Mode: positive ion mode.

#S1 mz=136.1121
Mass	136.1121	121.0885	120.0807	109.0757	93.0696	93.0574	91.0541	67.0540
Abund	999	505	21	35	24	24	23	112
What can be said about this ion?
The ion is C9H14N+. Estimated probability 1.00. RT = 17.4 min.
Peak formulas, by exact mass: m/z 136.1121 C9H14N+ (precursor) | m/z 121.0885 C8H11N+• | m/z 120.0807 C8H10N+ | m/z 93.0696 C7H9+ | m/z 91.0541 C7H7+ | m/z 67.0540 C5H7+

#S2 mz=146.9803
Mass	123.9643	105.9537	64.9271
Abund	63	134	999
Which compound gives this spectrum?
No annotation. RT = 17.4 min

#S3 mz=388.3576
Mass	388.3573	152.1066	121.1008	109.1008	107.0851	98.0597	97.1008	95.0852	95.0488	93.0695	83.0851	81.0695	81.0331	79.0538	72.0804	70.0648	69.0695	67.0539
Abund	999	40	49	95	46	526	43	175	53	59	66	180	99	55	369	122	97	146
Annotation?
The ion is C26H46NO+. Estimated probability 0.99. RT = 17.5 min.
Peak formulas, by exact mass: m/z 388.3573 C26H46NO+ (precursor) | m/z 152.1066 C9H14NO+ | m/z 121.1008 C9H13+ | m/z 109.1008 C8H13+ | m/z 107.0851 C8H11+ | m/z 98.0597 C5H8NO+ | m/z 97.1008 C7H13+ | m/z 95.0852 C7H11+ | m/z 95.0488 C6H7O+ | m/z 93.0695 C7H9+ | m/z 83.0851 C6H11+ | m/z 81.0695 C6H9+ | m/z 81.0331 C5H5O+ | m/z 79.0538 C6H7+ | m/z 72.0804 C4H10N+ | m/z 70.0648 C4H8N+ | m/z 69.0695 C5H9+ | m/z 67.0539 C5H7+

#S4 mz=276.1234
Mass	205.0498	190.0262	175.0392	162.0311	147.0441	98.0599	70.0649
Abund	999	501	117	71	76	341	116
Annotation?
The ion is C15H18NO4+. Estimated probability 1.00. RT = 17.5 min.
Peak formulas, by exact mass: m/z 205.0498 C11H9O4+ | m/z 190.0262 C10H6O4+• | m/z 175.0392 C10H7O3+ | m/z 147.0441 C9H7O2+ | m/z 98.0599 C5H8NO+ | m/z 70.0649 C4H8N+

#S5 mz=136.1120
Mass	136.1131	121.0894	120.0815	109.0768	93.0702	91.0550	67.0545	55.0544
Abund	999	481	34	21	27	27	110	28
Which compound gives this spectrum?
The ion is C9H14N+. Estimated probability 1.00. RT = 17.5 min.
Peak formulas, by exact mass: m/z 136.1131 C9H14N+ (precursor) | m/z 121.0894 C8H11N+• | m/z 120.0815 C8H10N+ | m/z 93.0702 C7H9+ | m/z 91.0550 C7H7+ | m/z 67.0545 C5H7+ | m/z 55.0544 C4H7+

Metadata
Organism: Piper
Acquired on: Orbitrap ID-X
Preparation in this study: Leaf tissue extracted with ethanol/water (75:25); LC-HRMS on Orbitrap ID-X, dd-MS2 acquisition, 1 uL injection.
This injection: extract: ethanol/water 75:25; method: LC-HRMS Orbitrap ID-X, dd-MS2, 1 uL injection; material: leaf
Data set: Piper Plants LC-HRMS Screening
MassIVE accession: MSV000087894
